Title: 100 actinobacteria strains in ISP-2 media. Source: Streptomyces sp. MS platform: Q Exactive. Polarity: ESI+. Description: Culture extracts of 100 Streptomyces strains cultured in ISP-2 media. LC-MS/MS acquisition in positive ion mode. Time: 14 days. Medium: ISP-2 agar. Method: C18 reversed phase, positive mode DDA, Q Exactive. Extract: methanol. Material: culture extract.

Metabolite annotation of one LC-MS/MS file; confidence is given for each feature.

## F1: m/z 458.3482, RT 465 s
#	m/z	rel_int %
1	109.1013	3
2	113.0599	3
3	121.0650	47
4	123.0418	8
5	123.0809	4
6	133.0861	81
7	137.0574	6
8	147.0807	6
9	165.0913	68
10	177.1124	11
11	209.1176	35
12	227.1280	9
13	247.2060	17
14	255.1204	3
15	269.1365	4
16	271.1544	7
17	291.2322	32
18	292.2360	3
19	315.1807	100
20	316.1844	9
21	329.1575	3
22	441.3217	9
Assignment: Ion C25H48NO6+, likely [M+NH4]+ of C25H44O6; structure open. Class: Benzene and substituted derivatives.
Peak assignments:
  121.0650 = C8H9O+
  147.0807 = C10H11O+
  165.0913 = C10H13O2+
  209.1176 = C12H17O3+
  227.1280 = C12H19O4+
  247.2060 = C17H27O+
  271.1544 = C14H23O5+
  315.1807 = C16H27O6+
  441.3217 = C25H45O6+ (NH3 lost)
Structure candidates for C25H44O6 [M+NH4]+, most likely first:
  CCCCCCC(C)(C)c1ccc(OCCOCCOCCOCCOCCO)cc1 (0.43)
  CCCCCCCCCc1ccc(OCCOCCOCCOCCOCCO)cc1 (0.11)
  CCCCCC(C)(CC)c1ccc(OCCOCCOCCOCCOCCO)cc1 (0.04)
  CCC(C)CCC(CC)c1ccc(OCCOCCOCCOCCOCCO)cc1 (0.04)
  something else (0.38)

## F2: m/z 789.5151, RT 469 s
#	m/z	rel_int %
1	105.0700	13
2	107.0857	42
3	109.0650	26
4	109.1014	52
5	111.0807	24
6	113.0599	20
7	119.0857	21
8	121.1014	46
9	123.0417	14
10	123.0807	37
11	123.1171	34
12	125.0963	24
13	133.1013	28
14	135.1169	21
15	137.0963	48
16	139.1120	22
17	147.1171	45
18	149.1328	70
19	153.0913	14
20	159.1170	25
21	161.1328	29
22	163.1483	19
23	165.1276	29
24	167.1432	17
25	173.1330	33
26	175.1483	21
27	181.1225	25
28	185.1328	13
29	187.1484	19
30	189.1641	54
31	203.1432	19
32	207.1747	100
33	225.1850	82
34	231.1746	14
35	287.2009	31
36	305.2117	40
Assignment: Ion C45H73O11+, likely [M+H]+ of C45H72O11; structure open.
Peak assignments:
  105.0700 = C8H9+
  107.0857 = C8H11+
  109.0650 = C7H9O+
  109.1014 = C8H13+
  111.0807 = C7H11O+
  113.0599 = C6H9O2+
  119.0857 = C9H11+
  121.1014 = C9H13+
  123.1171 = C9H15+
  125.0963 = C8H13O+
  133.1013 = C10H13+
  135.1169 = C10H15+
  137.0963 = C9H13O+
  139.1120 = C9H15O+
  147.1171 = C11H15+
  149.1328 = C11H17+
  153.0913 = C9H13O2+
  159.1170 = C12H15+
  161.1328 = C12H17+
  163.1483 = C12H19+
  165.1276 = C11H17O+
  167.1432 = C11H19O+
  173.1330 = C13H17+
  175.1483 = C13H19+
  181.1225 = C11H17O2+
  185.1328 = C14H17+
  187.1484 = C14H19+
  189.1641 = C14H21+
  203.1432 = C14H19O+
  207.1747 = C14H23O+
  225.1850 = C14H25O2+
  231.1746 = C16H23O+
  287.2009 = C19H27O2+
  305.2117 = C19H29O3+

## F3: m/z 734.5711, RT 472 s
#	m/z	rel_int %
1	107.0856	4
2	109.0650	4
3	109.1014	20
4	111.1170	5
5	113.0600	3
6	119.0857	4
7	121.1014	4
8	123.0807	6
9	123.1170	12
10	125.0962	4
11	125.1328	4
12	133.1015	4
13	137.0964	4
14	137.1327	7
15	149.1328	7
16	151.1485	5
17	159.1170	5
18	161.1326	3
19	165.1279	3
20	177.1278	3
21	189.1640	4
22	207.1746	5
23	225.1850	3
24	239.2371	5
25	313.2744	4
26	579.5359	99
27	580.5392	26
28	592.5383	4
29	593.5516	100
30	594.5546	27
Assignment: Lipid: PE 35:0 (C40H80NO8P, [M+H]+).
Peak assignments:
  109.1014 = C8H13+
  111.1170 = C8H15+
  119.0857 = C9H11+
  121.1014 = C9H13+
  123.1170 = C9H15+
  125.1328 = C9H17+
  133.1015 = C10H13+
  137.1327 = C10H17+
  149.1328 = C11H17+
  151.1485 = C11H19+
  159.1170 = C12H15+
  189.1640 = C14H21+
  207.1746 = C14H23O+
  239.2371 = C16H31O+
  579.5359 = C37H71O4+
  593.5516 = C38H73O4+

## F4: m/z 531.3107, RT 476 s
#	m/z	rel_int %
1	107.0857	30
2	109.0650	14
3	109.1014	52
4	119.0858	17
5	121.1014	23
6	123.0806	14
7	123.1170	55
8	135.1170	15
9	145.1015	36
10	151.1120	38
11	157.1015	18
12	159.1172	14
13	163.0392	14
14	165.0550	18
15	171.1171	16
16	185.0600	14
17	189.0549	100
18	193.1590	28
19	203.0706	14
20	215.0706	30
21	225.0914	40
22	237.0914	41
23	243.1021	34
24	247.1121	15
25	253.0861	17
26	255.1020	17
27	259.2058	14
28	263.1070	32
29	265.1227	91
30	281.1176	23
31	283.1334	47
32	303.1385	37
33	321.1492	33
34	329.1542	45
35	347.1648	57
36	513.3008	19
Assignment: Composition C34H43O5+; not identified further. This ion alone may not settle the call.
Peak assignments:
  107.0857 = C8H11+
  109.0650 = C7H9O+
  109.1014 = C8H13+
  119.0858 = C9H11+
  121.1014 = C9H13+
  123.1170 = C9H15+
  135.1170 = C10H15+
  145.1015 = C11H13+
  151.1120 = C10H15O+
  157.1015 = C12H13+
  159.1172 = C12H15+
  163.0392 = C9H7O3+
  165.0550 = C9H9O3+
  171.1171 = C13H15+
  185.0600 = C12H9O2+
  189.0549 = C11H9O3+
  193.1590 = C13H21O+
  203.0706 = C12H11O3+
  215.0706 = C13H11O3+
  225.0914 = C15H13O2+
  237.0914 = C16H13O2+
  243.1021 = C15H15O3+
  247.1121 = C18H15O+
  253.0861 = C16H13O3+
  255.1020 = C16H15O3+
  259.2058 = C18H27O+
  263.1070 = C18H15O2+
  265.1227 = C18H17O2+
  281.1176 = C18H17O3+
  283.1334 = C18H19O3+
  303.1385 = C21H19O2+
  321.1492 = C21H21O3+
  329.1542 = C23H21O2+
  347.1648 = C23H23O3+
  513.3008 = C34H41O4+ (H2O lost)

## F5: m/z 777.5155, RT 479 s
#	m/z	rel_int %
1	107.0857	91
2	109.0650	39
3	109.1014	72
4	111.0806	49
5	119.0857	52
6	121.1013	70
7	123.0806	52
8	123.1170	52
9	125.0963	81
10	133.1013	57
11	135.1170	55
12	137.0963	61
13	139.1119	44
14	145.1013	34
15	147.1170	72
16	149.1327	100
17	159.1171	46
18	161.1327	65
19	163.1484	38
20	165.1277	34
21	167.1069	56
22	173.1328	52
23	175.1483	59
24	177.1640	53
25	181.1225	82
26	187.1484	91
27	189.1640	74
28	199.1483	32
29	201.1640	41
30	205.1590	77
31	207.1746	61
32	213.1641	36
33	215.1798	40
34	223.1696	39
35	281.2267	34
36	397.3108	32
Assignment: Composition C44H73O11+; not identified further.
Peak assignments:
  107.0857 = C8H11+
  109.0650 = C7H9O+
  109.1014 = C8H13+
  111.0806 = C7H11O+
  119.0857 = C9H11+
  121.1013 = C9H13+
  123.1170 = C9H15+
  125.0963 = C8H13O+
  133.1013 = C10H13+
  135.1170 = C10H15+
  137.0963 = C9H13O+
  139.1119 = C9H15O+
  145.1013 = C11H13+
  147.1170 = C11H15+
  149.1327 = C11H17+
  159.1171 = C12H15+
  161.1327 = C12H17+
  163.1484 = C12H19+
  165.1277 = C11H17O+
  167.1069 = C10H15O2+
  173.1328 = C13H17+
  175.1483 = C13H19+
  177.1640 = C13H21+
  181.1225 = C11H17O2+
  187.1484 = C14H19+
  189.1640 = C14H21+
  199.1483 = C15H19+
  201.1640 = C15H21+
  205.1590 = C14H21O+
  207.1746 = C14H23O+
  213.1641 = C16H21+
  215.1798 = C16H23+
  223.1696 = C14H23O2+
  281.2267 = C21H29+
  397.3108 = C27H41O2+

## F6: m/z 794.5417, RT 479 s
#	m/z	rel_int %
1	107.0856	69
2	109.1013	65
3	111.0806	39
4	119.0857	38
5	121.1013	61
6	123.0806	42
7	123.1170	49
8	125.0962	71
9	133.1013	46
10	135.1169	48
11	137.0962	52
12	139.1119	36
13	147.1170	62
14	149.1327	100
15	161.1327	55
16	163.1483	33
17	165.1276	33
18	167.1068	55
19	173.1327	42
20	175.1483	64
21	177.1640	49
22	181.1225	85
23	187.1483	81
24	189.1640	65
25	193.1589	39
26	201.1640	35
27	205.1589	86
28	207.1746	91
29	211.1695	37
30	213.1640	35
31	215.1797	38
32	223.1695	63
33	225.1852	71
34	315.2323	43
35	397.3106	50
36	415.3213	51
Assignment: Ion C44H76NO11+, likely [M+NH4]+ of C44H72O11; structure open.
Peak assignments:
  107.0856 = C8H11+
  109.1013 = C8H13+
  111.0806 = C7H11O+
  119.0857 = C9H11+
  121.1013 = C9H13+
  123.1170 = C9H15+
  125.0962 = C8H13O+
  133.1013 = C10H13+
  135.1169 = C10H15+
  137.0962 = C9H13O+
  139.1119 = C9H15O+
  147.1170 = C11H15+
  149.1327 = C11H17+
  161.1327 = C12H17+
  163.1483 = C12H19+
  165.1276 = C11H17O+
  167.1068 = C10H15O2+
  173.1327 = C13H17+
  175.1483 = C13H19+
  177.1640 = C13H21+
  181.1225 = C11H17O2+
  187.1483 = C14H19+
  189.1640 = C14H21+
  193.1589 = C13H21O+
  201.1640 = C15H21+
  205.1589 = C14H21O+
  207.1746 = C14H23O+
  211.1695 = C13H23O2+
  213.1640 = C16H21+
  215.1797 = C16H23+
  223.1695 = C14H23O2+
  225.1852 = C14H25O2+
  315.2323 = C21H31O2+
  397.3106 = C27H41O2+
  415.3213 = C27H43O3+

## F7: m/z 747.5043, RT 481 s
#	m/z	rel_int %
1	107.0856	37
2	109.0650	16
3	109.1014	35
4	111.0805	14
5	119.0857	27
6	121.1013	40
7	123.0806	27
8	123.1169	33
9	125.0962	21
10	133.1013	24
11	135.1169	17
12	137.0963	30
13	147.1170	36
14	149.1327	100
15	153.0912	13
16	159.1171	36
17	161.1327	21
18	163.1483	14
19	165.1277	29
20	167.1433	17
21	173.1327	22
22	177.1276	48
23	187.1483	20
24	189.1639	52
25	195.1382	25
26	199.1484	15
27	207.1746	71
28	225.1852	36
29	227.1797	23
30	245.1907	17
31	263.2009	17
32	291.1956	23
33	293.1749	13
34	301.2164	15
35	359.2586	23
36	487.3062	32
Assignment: Composition C43H71O10+; not identified further. Class: Prenol lipids.
Peak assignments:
  107.0856 = C8H11+
  109.0650 = C7H9O+
  109.1014 = C8H13+
  111.0805 = C7H11O+
  119.0857 = C9H11+
  121.1013 = C9H13+
  123.1169 = C9H15+
  125.0962 = C8H13O+
  133.1013 = C10H13+
  135.1169 = C10H15+
  137.0963 = C9H13O+
  147.1170 = C11H15+
  149.1327 = C11H17+
  153.0912 = C9H13O2+
  159.1171 = C12H15+
  161.1327 = C12H17+
  163.1483 = C12H19+
  165.1277 = C11H17O+
  167.1433 = C11H19O+
  173.1327 = C13H17+
  177.1276 = C12H17O+
  187.1483 = C14H19+
  189.1639 = C14H21+
  195.1382 = C12H19O2+
  199.1484 = C15H19+
  207.1746 = C14H23O+
  225.1852 = C14H25O2+
  227.1797 = C17H23+
  245.1907 = C17H25O+
  263.2009 = C17H27O2+
  291.1956 = C18H27O3+
  293.1749 = C17H25O4+
  301.2164 = C20H29O2+
  359.2586 = C23H35O3+
  487.3062 = C29H43O6+

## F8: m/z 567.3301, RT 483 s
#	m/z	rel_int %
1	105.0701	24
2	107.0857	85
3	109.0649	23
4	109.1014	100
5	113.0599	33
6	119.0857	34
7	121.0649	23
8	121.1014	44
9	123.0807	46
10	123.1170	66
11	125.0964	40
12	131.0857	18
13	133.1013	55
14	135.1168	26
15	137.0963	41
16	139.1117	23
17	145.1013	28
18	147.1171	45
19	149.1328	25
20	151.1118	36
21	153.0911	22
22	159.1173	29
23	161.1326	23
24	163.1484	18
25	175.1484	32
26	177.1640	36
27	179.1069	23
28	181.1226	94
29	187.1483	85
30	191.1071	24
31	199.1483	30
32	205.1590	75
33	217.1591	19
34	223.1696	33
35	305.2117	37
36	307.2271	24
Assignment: Composition C34H47O7+; not identified further.
Peak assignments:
  105.0701 = C8H9+
  107.0857 = C8H11+
  109.0649 = C7H9O+
  109.1014 = C8H13+
  113.0599 = C6H9O2+
  119.0857 = C9H11+
  121.0649 = C8H9O+
  121.1014 = C9H13+
  123.1170 = C9H15+
  125.0964 = C8H13O+
  131.0857 = C10H11+
  133.1013 = C10H13+
  135.1168 = C10H15+
  137.0963 = C9H13O+
  139.1117 = C9H15O+
  145.1013 = C11H13+
  147.1171 = C11H15+
  149.1328 = C11H17+
  151.1118 = C10H15O+
  153.0911 = C9H13O2+
  159.1173 = C12H15+
  161.1326 = C12H17+
  163.1484 = C12H19+
  175.1484 = C13H19+
  177.1640 = C13H21+
  179.1069 = C11H15O2+
  181.1226 = C11H17O2+
  187.1483 = C14H19+
  191.1071 = C12H15O2+
  199.1483 = C15H19+
  205.1590 = C14H21O+
  217.1591 = C15H21O+
  223.1696 = C14H23O2+
  305.2117 = C19H29O3+
  307.2271 = C19H31O3+

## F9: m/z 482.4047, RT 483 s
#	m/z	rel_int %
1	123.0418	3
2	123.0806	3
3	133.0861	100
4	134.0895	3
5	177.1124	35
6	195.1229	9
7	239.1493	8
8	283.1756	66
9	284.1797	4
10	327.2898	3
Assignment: Ion C25H56NO7+, likely [M+NH4]+ of C25H52O7; structure open. Class: Organooxygen compounds.
Peak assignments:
  195.1229 = C8H19O5+
  239.1493 = C10H23O6+
  283.1756 = C12H27O7+
Structure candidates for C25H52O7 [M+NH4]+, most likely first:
  CCCCCCCCCCCCCOCCOCCOCCOCCOCCOCCO (0.24)
  CCCCCCCCCCCC(C)OCCOCCOCCOCCOCCOCCO (in silico) (0.08)
  something else (0.68)

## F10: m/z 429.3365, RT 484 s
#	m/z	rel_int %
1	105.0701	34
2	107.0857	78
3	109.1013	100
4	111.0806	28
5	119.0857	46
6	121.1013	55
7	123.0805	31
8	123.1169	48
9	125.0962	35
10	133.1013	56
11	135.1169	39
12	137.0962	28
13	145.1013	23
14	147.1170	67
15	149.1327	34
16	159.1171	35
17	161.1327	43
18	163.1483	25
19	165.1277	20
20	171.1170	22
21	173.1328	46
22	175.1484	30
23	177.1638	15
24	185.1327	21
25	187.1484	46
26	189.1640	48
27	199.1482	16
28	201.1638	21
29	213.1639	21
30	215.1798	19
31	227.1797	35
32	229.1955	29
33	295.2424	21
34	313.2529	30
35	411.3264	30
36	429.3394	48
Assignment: Level 3: related to the [M+H-2H2O]+ ion of Lithocholic acid, CC(CCC(=O)O)C1CCC2C3CCC4CC(O)CCC4(C)C3CCC12C, with +C4H8O2 (+88.0524 Da). Ion formula C28H45O3+. The formula is firmer than the structure.
Peak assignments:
  105.0701 = C8H9+
  107.0857 = C8H11+
  109.1013 = C8H13+
  119.0857 = C9H11+
  121.1013 = C9H13+
  123.1169 = C9H15+
  133.1013 = C10H13+
  135.1169 = C10H15+
  145.1013 = C11H13+
  147.1170 = C11H15+
  149.1327 = C11H17+
  159.1171 = C12H15+
  161.1327 = C12H17+
  163.1483 = C12H19+
  171.1170 = C13H15+
  173.1328 = C13H17+
  175.1484 = C13H19+
  177.1638 = C13H21+
  185.1327 = C14H17+
  187.1484 = C14H19+
  189.1640 = C14H21+
  199.1482 = C15H19+
  201.1638 = C15H21+
  213.1639 = C16H21+
  215.1798 = C16H23+
  227.1797 = C17H23+
  229.1955 = C17H25+
  411.3264 = C28H43O2+ (H2O lost)
  429.3394 = C28H45O3+ precursor

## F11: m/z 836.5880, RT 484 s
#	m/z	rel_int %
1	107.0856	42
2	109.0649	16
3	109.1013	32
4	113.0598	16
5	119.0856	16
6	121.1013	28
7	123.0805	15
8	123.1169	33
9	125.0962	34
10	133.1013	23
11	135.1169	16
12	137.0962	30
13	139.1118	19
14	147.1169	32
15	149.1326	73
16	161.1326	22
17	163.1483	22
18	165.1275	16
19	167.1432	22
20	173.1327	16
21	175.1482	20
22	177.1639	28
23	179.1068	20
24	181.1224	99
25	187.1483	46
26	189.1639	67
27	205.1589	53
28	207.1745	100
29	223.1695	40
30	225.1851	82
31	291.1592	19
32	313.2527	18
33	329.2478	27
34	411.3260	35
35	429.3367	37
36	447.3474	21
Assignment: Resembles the [M+NH4]+ spectrum of oligomycin A (CCC1C=CC=CCC(C)C(O)C(C)(O)C(=O)C(C)C(O)C(C)C(=O)C(C)C(O)C(C)C=CC(=O)OC2C(C)C(CC1)OC1(CCC(C)C(CC(C)O)O1)C2C, m/z 808.5569); the precursor differs by +C2H4. Ion C47H82NO11+, neutral C47H78O11. The scaffold is a hypothesis.
Peak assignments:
  107.0856 = C8H11+
  109.0649 = C7H9O+
  109.1013 = C8H13+
  113.0598 = C6H9O2+
  119.0856 = C9H11+
  121.1013 = C9H13+
  123.1169 = C9H15+
  125.0962 = C8H13O+
  133.1013 = C10H13+
  135.1169 = C10H15+
  137.0962 = C9H13O+
  139.1118 = C9H15O+
  147.1169 = C11H15+
  149.1326 = C11H17+
  161.1326 = C12H17+
  163.1483 = C12H19+
  165.1275 = C11H17O+
  167.1432 = C11H19O+
  173.1327 = C13H17+
  175.1482 = C13H19+
  177.1639 = C13H21+
  179.1068 = C11H15O2+
  181.1224 = C11H17O2+
  187.1483 = C14H19+
  189.1639 = C14H21+
  205.1589 = C14H21O+
  207.1745 = C14H23O+
  223.1695 = C14H23O2+
  225.1851 = C14H25O2+
  329.2478 = C22H33O2+
  411.3260 = C28H43O2+
  429.3367 = C28H45O3+
  447.3474 = C28H47O4+

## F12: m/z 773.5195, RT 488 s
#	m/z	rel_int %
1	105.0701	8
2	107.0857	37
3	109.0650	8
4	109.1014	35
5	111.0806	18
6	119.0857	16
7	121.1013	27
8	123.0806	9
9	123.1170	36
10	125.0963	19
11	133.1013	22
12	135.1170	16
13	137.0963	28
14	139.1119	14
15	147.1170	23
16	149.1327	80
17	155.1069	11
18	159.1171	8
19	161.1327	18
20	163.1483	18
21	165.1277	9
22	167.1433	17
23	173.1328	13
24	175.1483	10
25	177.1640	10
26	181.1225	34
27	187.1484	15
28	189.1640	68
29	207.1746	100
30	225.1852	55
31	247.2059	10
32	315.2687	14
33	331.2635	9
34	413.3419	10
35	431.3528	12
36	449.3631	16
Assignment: Ion C45H73O10+, likely [M+H]+ of C45H72O10; structure open.
Peak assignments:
  105.0701 = C8H9+
  107.0857 = C8H11+
  109.0650 = C7H9O+
  109.1014 = C8H13+
  111.0806 = C7H11O+
  119.0857 = C9H11+
  121.1013 = C9H13+
  123.1170 = C9H15+
  125.0963 = C8H13O+
  133.1013 = C10H13+
  135.1170 = C10H15+
  137.0963 = C9H13O+
  139.1119 = C9H15O+
  147.1170 = C11H15+
  149.1327 = C11H17+
  155.1069 = C9H15O2+
  159.1171 = C12H15+
  161.1327 = C12H17+
  163.1483 = C12H19+
  165.1277 = C11H17O+
  167.1433 = C11H19O+
  173.1328 = C13H17+
  175.1483 = C13H19+
  177.1640 = C13H21+
  181.1225 = C11H17O2+
  187.1484 = C14H19+
  189.1640 = C14H21+
  207.1746 = C14H23O+
  225.1852 = C14H25O2+
  247.2059 = C17H27O+
  315.2687 = C22H35O+
  331.2635 = C22H35O2+
  413.3419 = C28H45O2+
  431.3528 = C28H47O3+
  449.3631 = C28H49O4+

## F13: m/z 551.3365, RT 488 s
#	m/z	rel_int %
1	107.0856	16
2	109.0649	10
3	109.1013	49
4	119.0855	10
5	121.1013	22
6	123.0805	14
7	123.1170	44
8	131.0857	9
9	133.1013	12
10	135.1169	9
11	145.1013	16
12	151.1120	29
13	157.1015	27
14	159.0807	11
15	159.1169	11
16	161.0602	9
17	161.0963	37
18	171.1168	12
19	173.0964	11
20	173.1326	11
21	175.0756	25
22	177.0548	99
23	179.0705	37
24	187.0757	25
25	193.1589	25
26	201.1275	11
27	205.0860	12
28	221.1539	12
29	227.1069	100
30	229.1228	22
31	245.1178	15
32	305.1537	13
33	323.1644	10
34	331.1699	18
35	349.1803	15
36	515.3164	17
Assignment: Ion C34H47O6+, likely [M+H]+ of C34H46O6; structure open.
Peak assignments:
  107.0856 = C8H11+
  109.0649 = C7H9O+
  109.1013 = C8H13+
  119.0855 = C9H11+
  121.1013 = C9H13+
  123.1170 = C9H15+
  131.0857 = C10H11+
  133.1013 = C10H13+
  135.1169 = C10H15+
  145.1013 = C11H13+
  151.1120 = C10H15O+
  157.1015 = C12H13+
  159.0807 = C11H11O+
  159.1169 = C12H15+
  161.0602 = C10H9O2+
  161.0963 = C11H13O+
  171.1168 = C13H15+
  173.0964 = C12H13O+
  173.1326 = C13H17+
  175.0756 = C11H11O2+
  177.0548 = C10H9O3+
  179.0705 = C10H11O3+
  187.0757 = C12H11O2+
  193.1589 = C13H21O+
  201.1275 = C14H17O+
  205.0860 = C12H13O3+
  221.1539 = C14H21O2+
  227.1069 = C15H15O2+
  229.1228 = C15H17O2+
  245.1178 = C15H17O3+
  305.1537 = C21H21O2+
  323.1644 = C21H23O3+
  331.1699 = C23H23O2+
  349.1803 = C23H25O3+
  515.3164 = C34H43O4+ (2 H2O lost)

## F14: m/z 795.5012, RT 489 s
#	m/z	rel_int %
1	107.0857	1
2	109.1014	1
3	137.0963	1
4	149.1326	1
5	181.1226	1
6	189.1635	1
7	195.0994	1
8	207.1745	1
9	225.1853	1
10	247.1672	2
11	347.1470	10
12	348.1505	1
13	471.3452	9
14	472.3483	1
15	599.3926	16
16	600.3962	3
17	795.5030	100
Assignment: Ion C45H72NaO10+, likely [M+Na]+ of C45H72O10; structure open. This ion alone may not settle the call.
Peak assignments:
  109.1014 = C8H13+
  149.1326 = C11H17+
  195.0994 = C9H16NaO3+
  207.1745 = C14H23O+
  247.1672 = C14H24NaO2+
  347.1470 = C17H24NaO6+
  471.3452 = C28H48NaO4+
  795.5030 = C45H72NaO10+ precursor

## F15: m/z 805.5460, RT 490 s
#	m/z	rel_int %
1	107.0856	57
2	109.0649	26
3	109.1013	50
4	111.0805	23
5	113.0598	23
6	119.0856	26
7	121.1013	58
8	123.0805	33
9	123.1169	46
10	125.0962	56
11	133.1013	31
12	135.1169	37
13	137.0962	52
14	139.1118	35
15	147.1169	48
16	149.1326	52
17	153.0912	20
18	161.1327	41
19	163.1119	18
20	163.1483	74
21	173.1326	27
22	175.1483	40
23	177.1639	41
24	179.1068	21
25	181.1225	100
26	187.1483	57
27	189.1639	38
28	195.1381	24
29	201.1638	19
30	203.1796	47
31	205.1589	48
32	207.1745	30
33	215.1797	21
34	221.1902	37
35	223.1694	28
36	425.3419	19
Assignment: Level 3: related to the [M+H]+ ion of Oligomycin D, CCC1C=CC=CCC(C)C(O)C(C)(O)C(=O)C(C)C(O)C(C)C(=O)C(C)C(O)C(C)C=CC(=O)OC2CC3(CCC(C)C(CC(C)O)O3)OC(CC1)C2C, with +C2H4 (+28.0313 Da). Formula C46H76O11, [M+H]+. The link is tentative.
Peak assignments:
  107.0856 = C8H11+
  109.0649 = C7H9O+
  109.1013 = C8H13+
  111.0805 = C7H11O+
  113.0598 = C6H9O2+
  119.0856 = C9H11+
  121.1013 = C9H13+
  123.1169 = C9H15+
  125.0962 = C8H13O+
  133.1013 = C10H13+
  135.1169 = C10H15+
  137.0962 = C9H13O+
  139.1118 = C9H15O+
  147.1169 = C11H15+
  149.1326 = C11H17+
  161.1327 = C12H17+
  163.1119 = C11H15O+
  163.1483 = C12H19+
  173.1326 = C13H17+
  175.1483 = C13H19+
  177.1639 = C13H21+
  181.1225 = C11H17O2+
  187.1483 = C14H19+
  189.1639 = C14H21+
  201.1638 = C15H21+
  203.1796 = C15H23+
  205.1589 = C14H21O+
  215.1797 = C16H23+
  221.1902 = C15H25O+
  223.1694 = C14H23O2+
  425.3419 = C29H45O2+

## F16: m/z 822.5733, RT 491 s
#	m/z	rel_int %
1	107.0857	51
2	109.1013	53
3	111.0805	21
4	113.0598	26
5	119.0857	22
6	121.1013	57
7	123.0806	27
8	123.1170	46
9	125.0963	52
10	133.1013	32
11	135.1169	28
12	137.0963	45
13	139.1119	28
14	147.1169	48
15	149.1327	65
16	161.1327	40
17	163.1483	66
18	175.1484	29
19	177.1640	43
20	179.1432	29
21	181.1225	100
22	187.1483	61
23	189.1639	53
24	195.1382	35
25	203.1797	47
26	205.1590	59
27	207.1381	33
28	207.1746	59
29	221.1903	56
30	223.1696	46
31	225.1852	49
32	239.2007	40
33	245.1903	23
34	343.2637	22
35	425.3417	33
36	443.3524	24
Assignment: Ion C46H80NO11+, likely [M+NH4]+ of C46H76O11; structure open. Class: Macrolides and analogues.
Peak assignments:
  107.0857 = C8H11+
  109.1013 = C8H13+
  111.0805 = C7H11O+
  113.0598 = C6H9O2+
  119.0857 = C9H11+
  121.1013 = C9H13+
  123.1170 = C9H15+
  125.0963 = C8H13O+
  133.1013 = C10H13+
  135.1169 = C10H15+
  137.0963 = C9H13O+
  139.1119 = C9H15O+
  147.1169 = C11H15+
  149.1327 = C11H17+
  161.1327 = C12H17+
  163.1483 = C12H19+
  175.1484 = C13H19+
  177.1640 = C13H21+
  179.1432 = C12H19O+
  181.1225 = C11H17O2+
  187.1483 = C14H19+
  189.1639 = C14H21+
  195.1382 = C12H19O2+
  203.1797 = C15H23+
  205.1590 = C14H21O+
  207.1381 = C13H19O2+
  207.1746 = C14H23O+
  221.1903 = C15H25O+
  223.1696 = C14H23O2+
  225.1852 = C14H25O2+
  239.2007 = C15H27O2+
  245.1903 = C17H25O+
  343.2637 = C23H35O2+
  425.3417 = C29H45O2+
  443.3524 = C29H47O3+
Structure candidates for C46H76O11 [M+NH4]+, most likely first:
  44-Homooligomycin A, CCC1C=CC=CCC(C)C(O)C(C)(O)C(=O)C(C)C(O)C(C)C(=O)C(C)C(O)C(C)C=CC(=O)OC2C(C)C(CC1)OC1(CCC(C)C(CC(C)O)O1)C2CC (0.30)
  Oligomycin F, CCC(O)CC1OC2(CCC1C)OC1CCC(CC)C=CC=CCC(C)C(O)C(C)(O)C(=O)C(C)C(O)C(C)C(=O)C(C)C(O)C(C)C=CC(=O)OC(C1C)C2C (0.21)
  CCC1C=CC=CCC(C)C(O)C(C)(O)C(=O)C(C)C(O)C(C)C(=O)C(C)C(O)C(C)C=CC(=O)OC2C(C)C(CC1)OC1(CCC(C)C(CC(C)(C)O)O1)C2C (0.14)
  something else (0.35)

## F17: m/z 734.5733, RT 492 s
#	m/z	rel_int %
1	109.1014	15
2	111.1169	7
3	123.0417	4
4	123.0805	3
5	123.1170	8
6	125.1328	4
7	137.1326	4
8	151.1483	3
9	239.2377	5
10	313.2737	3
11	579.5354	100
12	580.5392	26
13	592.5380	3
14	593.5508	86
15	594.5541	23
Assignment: Level 3: PE 35:0 | C40H80NO8P | [M+H]+. Only the total of carbons and double bonds is known.
Peak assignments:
  109.1014 = C8H13+
  111.1169 = C8H15+
  123.1170 = C9H15+
  125.1328 = C9H17+
  137.1326 = C10H17+
  239.2377 = C16H31O+
  579.5354 = C37H71O4+
  593.5508 = C38H73O4+

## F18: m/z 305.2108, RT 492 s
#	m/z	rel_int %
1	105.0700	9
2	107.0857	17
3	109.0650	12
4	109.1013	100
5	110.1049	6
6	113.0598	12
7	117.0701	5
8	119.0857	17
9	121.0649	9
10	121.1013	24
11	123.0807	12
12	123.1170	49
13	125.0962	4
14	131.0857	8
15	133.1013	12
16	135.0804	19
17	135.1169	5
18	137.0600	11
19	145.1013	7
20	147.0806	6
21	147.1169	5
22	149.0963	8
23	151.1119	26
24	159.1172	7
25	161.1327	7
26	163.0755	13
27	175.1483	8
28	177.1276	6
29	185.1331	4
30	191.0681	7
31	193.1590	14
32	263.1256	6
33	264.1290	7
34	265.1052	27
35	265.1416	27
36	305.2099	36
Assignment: Composition C19H29O3+; not identified further. Possibly formed in the source.
Peak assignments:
  105.0700 = C8H9+
  107.0857 = C8H11+
  109.0650 = C7H9O+
  109.1013 = C8H13+
  113.0598 = C6H9O2+
  117.0701 = C9H9+
  119.0857 = C9H11+
  121.0649 = C8H9O+
  121.1013 = C9H13+
  123.1170 = C9H15+
  125.0962 = C8H13O+
  131.0857 = C10H11+
  133.1013 = C10H13+
  135.0804 = C9H11O+
  135.1169 = C10H15+
  137.0600 = C8H9O2+
  145.1013 = C11H13+
  147.0806 = C10H11O+
  147.1169 = C11H15+
  149.0963 = C10H13O+
  151.1119 = C10H15O+
  159.1172 = C12H15+
  161.1327 = C12H17+
  163.0755 = C10H11O2+
  175.1483 = C13H19+
  177.1276 = C12H17O+
  185.1331 = C14H17+
  193.1590 = C13H21O+
  305.2099 = C19H29O3+ precursor
